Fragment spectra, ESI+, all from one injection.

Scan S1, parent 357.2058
55.0549/13 "C4H7+"
60.0814/13
67.0548/31 "C5H7+"
69.0704/20 "C5H9+"
71.0497/10 "C4H7O+"
79.0547/33 "C6H7+"
81.0339/10 "C5H5O+"
81.0704/39 "C6H9+"
85.0288/100 "C4H5O2+"
91.0546/31 "C7H7+"
93.0702/24 "C7H9+"
95.0495/13 "C6H7O+"
95.0858/26 "C7H11+"
105.0701/26 "C8H9+"
107.0493/16 "C7H7O+"
107.0856/11 "C8H11+"
109.0649/17 "C7H9O+"
117.0700/21 "C9H9+"
119.0855/15 "C9H11+"
129.0699/19 "C10H9+"
131.0855/19 "C10H11+"
137.0457/18
143.0855/14 "C11H11+"
145.1011/11 "C11H13+"
147.0802/10 "C10H11O+"
155.0853/10 "C12H11+"
339.1956/13 "C22H27O3+ (H2O lost)"
357.2049/27 "precursor"
Interpretation: The ion is C22H29O4+. This ion alone may not settle the call. RT = 149 s

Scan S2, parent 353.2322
55.0549/68 "C4H7+"
59.0498/11 "C3H7O+"
67.0548/17 "C5H7+"
69.0704/14 "C5H9+"
71.0860/20 "C5H11+"
79.0547/15 "C6H7+"
81.0704/12 "C6H9+"
83.0496/50 "C5H7O+"
91.0546/27 "C7H7+"
93.0702/27 "C7H9+"
99.0806/9 "C6H11O+"
101.0600/90 "C5H9O2+"
105.0701/16 "C8H9+"
111.0442/100 "C6H7O2+"
117.0699/14 "C9H9+"
119.0856/18 "C9H11+"
121.0648/9 "C8H9O+"
129.0546/29 "C6H9O3+"
129.0693/9 "C10H9+"
157.1010/14 "C12H13+ (C8H20O5 lost)"
173.1323/11 "C13H17+ (C7H16O5 lost)"
181.0858/24 "C10H13O3+ (C10H20O2 lost)"
185.0959/11 "C13H13O+ (C7H20O4 lost)"
189.1635/23 "C14H21+ (C6H12O5 lost)"
299.1996/10
317.2104/31 "C20H29O3+ (2 H2O lost)"
335.2207/13
353.2309/13 "precursor"
Interpretation: The ion is C20H33O5+. RT = 146 s

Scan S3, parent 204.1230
55.0550/4
60.0814/13 "C3H10N+ (C6H8O4 lost)"
79.0547/3
85.0288/100 "C4H5O2+ (C5H13NO2 lost)"
86.0321/4
91.0545/4
97.1015/4
105.0702/3
112.1123/6 "C7H14N+ (C2H4O4 lost)"
117.0700/4
125.0961/3
129.1386/5
131.0855/4
145.0494/10 "C6H9O4+ (C3H9N lost)"
177.0115/14
204.1228/32 "precursor"
Interpretation: The ion is C9H18NO4+. RT = 142 s

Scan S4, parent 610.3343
60.0814/15 "C3H10N+"
70.0657/5 "C4H8N+"
71.0735/6
84.0812/4
86.0968/54 "C5H12N+"
98.9844/5 "H4O4P+"
104.1072/92 "C5H14NO+"
105.1105/5
124.9998/29 "C2H6O4P+"
184.0732/100 "C5H15NO4P+"
185.0771/5
434.1939/3
592.3251/7 "C28H51NO10P+ (H2O lost)"
610.3348/10 "precursor"
Interpretation: Likely formula C28H52NO11P ([M+H]+, ion C28H53NO11P+). RT = 142 s.
Candidates for C28H52NO11P [M+H]+, with the chance of each: 0.20 CCCCCC(O)C=CC1OC(O)CC(O)C1CC=CCCCC(=O)OC(CO)COP(=O)([O-])OCC[N+](C)(C)C (in silico); 0.80 none of these

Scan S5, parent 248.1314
55.0550/11 "C4H7+ (C7H15NO3S lost)"
57.0342/12 "C3H5O+ (C8H17NO2S lost)"
67.0548/31 "C5H7+ (C6H15NO3S lost)"
69.0705/19 "C5H9+ (C6H13NO3S lost)"
71.0861/7 "C5H11+ (C6H11NO3S lost)"
76.0220/10 "C2H6NS+ (C9H16O3 lost)"
79.0547/15 "C6H7+ (C5H15NO3S lost)"
81.0340/7 "C5H5O+ (C6H17NO2S lost)"
81.0704/15 "C6H9+ (C5H13NO3S lost)"
85.0288/20 "C4H5O2+ (C7H17NOS lost)"
89.0060/13 "C3H5OS+ (C8H17NO2 lost)"
91.0546/14 "C7H7+ (C4H15NO3S lost)"
93.0702/9 "C7H9+ (C4H13NO3S lost)"
95.0494/8 "C6H7O+ (C5H15NO2S lost)"
105.0006/7 "C3H5O2S+ (C8H17NO lost)"
105.0701/10 "C8H9+ (C3H13NO3S lost)"
107.0493/9 "C7H7O+ (C4H15NO2S lost)"
107.0858/7 "C8H11+ (C3H11NO3S lost)"
109.1014/23 "C8H13+ (C3H9NO3S lost)"
122.0271/62 "C3H8NO2S+ (C8H14O lost)"
124.0870/13
127.1118/37 "C8H15O+ (C3H7NO2S lost)"
129.0701/9 "C10H9+ (CH13NO3S lost)"
131.0855/7 "C10H11+ (CH11NO3S lost)"
159.0837/100 "C8H15OS+ (C3H7NO2 lost)"
160.0869/9
161.0988/8
248.1285/11
Interpretation: Likely formula C11H21NO3S ([M+H]+, ion C11H22NO3S+). RT = 144 s.
Candidates for C11H21NO3S [M+H]+, with the chance of each: 0.16 CCCCCC(=O)CCSCC(N)C(=O)O (in silico); 0.84 none of these

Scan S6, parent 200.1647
55.0550/21 "C4H7+ (C7H15NO2 lost)"
56.9655/14
67.0548/49 "C5H7+ (C6H15NO2 lost)"
69.0704/34 "C5H9+ (C6H13NO2 lost)"
71.0497/20 "C4H7O+ (C7H15NO lost)"
79.0547/17 "C6H7+ (C5H15NO2 lost)"
81.0704/100 "C6H9+ (C5H13NO2 lost)"
83.0860/15 "C6H11+ (C5H11NO2 lost)"
85.0652/35 "C5H9O+ (C6H13NO lost)"
91.0546/21 "C7H7+ (C4H15NO2 lost)"
93.0702/17 "C7H9+ (C4H13NO2 lost)"
95.0859/88 "C7H11+ (C4H11NO2 lost)"
97.0651/11 "C6H9O+ (C5H13NO lost)"
99.0807/9 "C6H11O+ (C5H11NO lost)"
105.0702/12 "C8H9+ (C3H13NO2 lost)"
107.0857/13 "C8H11+ (C3H11NO2 lost)"
117.0700/10
119.0857/13 "C9H11+ (C2H11NO2 lost)"
121.1013/13 "C9H13+ (C2H9NO2 lost)"
123.1167/10 "C9H15+ (C2H7NO2 lost)"
128.9507/13
129.0700/9
147.1167/29 "C11H15+ (2 H2O + NH3 lost)"
155.0852/9
165.1272/26 "C11H17O+ (H2O + NH3 lost)"
177.9898/10
183.1380/16 "C11H19O2+ (NH3 lost)"
198.1491/11
Interpretation: The ion is C11H22NO2+. RT = 148 s

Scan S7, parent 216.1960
55.0550/87 "C4H7+ (C8H19NO2 lost)"
57.0706/34 "C4H9+ (C8H17NO2 lost)"
67.0548/52 "C5H7+ (C7H19NO2 lost)"
69.0705/82 "C5H9+ (C7H17NO2 lost)"
72.0813/30
79.0547/40 "C6H7+ (C6H19NO2 lost)"
81.0340/53 "C5H5O+ (C7H21NO lost)"
81.0704/68 "C6H9+ (C6H17NO2 lost)"
83.0860/87 "C6H11+ (C6H15NO2 lost)"
91.0546/50 "C7H7+ (C5H19NO2 lost)"
93.0702/47 "C7H9+ (C5H17NO2 lost)"
95.0859/56 "C7H11+ (C5H15NO2 lost)"
97.0651/36 "C6H9O+ (C6H17NO lost)"
97.1015/58 "C7H13+ (C5H13NO2 lost)"
105.0702/40 "C8H9+ (C4H17NO2 lost)"
107.0857/48 "C8H11+ (C4H15NO2 lost)"
109.1014/29 "C8H13+ (C4H13NO2 lost)"
111.0806/24 "C7H11O+ (C5H15NO lost)"
117.0700/33
119.0856/26
121.1013/35 "C9H13+ (C3H13NO2 lost)"
129.0700/35
143.0855/29
157.1012/29
163.1480/100 "C12H19+ (2 H2O + NH3 lost)"
181.1586/69 "C12H21O+ (H2O + NH3 lost)"
198.1851/38 "C12H24NO+ (H2O lost)"
199.0449/32
Interpretation: The ion is C12H26NO2+. RT = 149 s

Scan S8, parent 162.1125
55.0186/3 "C3H3O+ (C4H13NO2 lost)"
55.0298/3
55.0549/2 "C4H7+ (C3H9NO3 lost)"
58.9957/3
60.0814/26 "C3H10N+ (C4H6O3 lost)"
79.0547/5 "C6H7+ (CH9NO3 lost)"
80.9455/10
81.0339/2 "C5H5O+ (C2H11NO2 lost)"
84.0448/3 "C4H6NO+ (C3H10O2 lost)"
85.0288/12 "C4H5O2+ (C3H11NO lost)"
91.0546/8 "C7H7+ (H9NO3 lost)"
93.0702/3
98.9558/3
102.0916/11 "C5H12NO+ (C2H4O2 lost)"
103.0392/35 "C4H7O3+ (C3H9N lost)"
105.0701/7
107.0494/4
107.0857/3
116.0166/4
116.9663/5
117.0700/7
119.0856/4
121.0648/2
133.0648/4
135.0805/3
139.9820/18
160.1329/3
162.1123/100 "precursor"
Interpretation: The ion is C7H16NO3+. RT = 144 s

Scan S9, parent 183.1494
55.0549/5 "C4H7+ (C6H12N2O lost)"
57.0706/21 "C4H9+ (C6H10N2O lost)"
72.0813/100 "C4H10N+ (C6H9NO lost)"
72.9376/3
73.0846/4
81.0704/4
83.0496/5 "C5H7O+ (C5H12N2 lost)"
86.0969/4
100.0760/28 "C5H10NO+ (C5H9N lost)"
113.9638/11
141.9583/4
156.1382/8 "C9H18NO+ (HCN lost)"
Interpretation: The ion is C10H19N2O+. RT = 146 s

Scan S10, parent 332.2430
60.0814/8 "C3H10N+"
67.0548/5 "C5H7+"
69.0704/5 "C5H9+"
85.0288/85 "C4H5O2+"
86.0321/3
137.0457/100 "C4H9O5+ (C13H25N lost)"
138.0498/5
145.0494/4
332.2424/44 "precursor"
Interpretation: CAR 10:0;O, C17H33NO5, [M+H]+; acylcarnitine by its class-specific fragments. The places of the oxygens and of any double bond are not determined. RT = 146 s

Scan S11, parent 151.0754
55.0186/16 "C3H3O+ (C6H8O lost)"
56.0502/30
57.0342/9 "C3H5O+ (C6H6O lost)"
61.0113/16
67.0548/28 "C5H7+ (C4H4O2 lost)"
79.0547/51 "C6H7+ (C3H4O2 lost)"
81.0340/16 "C5H5O+ (C4H6O lost)"
81.0704/51 "C6H9+ (C3H2O2 lost)"
83.0496/8 "C5H7O+ (C4H4O lost)"
91.0546/33 "C7H7+ (C2H4O2 lost)"
93.0702/60 "C7H9+ (C2H2O2 lost)"
95.0495/84 "C6H7O+ (C3H4O lost)"
95.0859/36 "C7H11+ (C2O2 lost)"
102.0552/9
104.0531/27
105.0701/100 "C8H9+ (CH2O2 lost)"
107.0493/20 "C7H7O+ (C2H4O lost)"
107.0857/25 "C8H11+ (CO2 lost)"
109.0650/79 "C7H9O+ (C2H2O lost)"
110.0351/49
111.0443/9 "C6H7O2+ (C3H4 lost)"
123.0805/56 "C8H11O+ (CO lost)"
128.0194/15
133.0318/14
133.0648/46 "C9H9O+ (H2O lost)"
133.1011/13
149.0959/13
151.0749/91 "precursor"
Interpretation: The ion is C9H11O2+. RT = 147 s

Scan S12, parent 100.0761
53.0393/3 "C4H5+ (CH5NO lost)"
55.0186/4 "C3H3O+ (C2H7N lost)"
55.0549/74 "C4H7+ (CH3NO lost)"
56.0502/7 "C3H6N+ (C2H4O lost)"
56.0582/3
56.9655/17
57.0342/3
57.0454/3
57.0706/49 "C4H9+ (HNCO lost)"
59.0498/3
59.0610/6
60.0450/4 "C2H6NO+ (C3H4 lost)"
70.0132/7
72.0450/6 "C3H6NO+ (C2H4 lost)"
72.0813/6 "C4H10N+ (CO lost)"
79.0184/10
80.9742/4
82.0292/4
82.0655/3
83.0132/10
83.0243/3
83.0496/55 "C5H7O+ (NH3 lost)"
84.0449/5 "C4H6NO+ (CH4 lost)"
84.0528/3
85.0288/21
87.0684/3
98.0605/3
100.0759/100 "precursor"
Interpretation: The ion is C5H10NO+. RT = 147 s

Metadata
Organism or sample type: Mus musculus
Instrument: Q Exactive
Study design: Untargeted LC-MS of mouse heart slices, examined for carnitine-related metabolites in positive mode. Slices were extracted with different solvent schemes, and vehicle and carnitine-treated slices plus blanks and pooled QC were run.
Material: heart slices
Method: C8 column, positive mode, Q Exactive
Extract: methanol-water (1:1)
Treatment: vehicle
Latitude and longitude as deposited: 35.19 N, 97.44 W
Dataset: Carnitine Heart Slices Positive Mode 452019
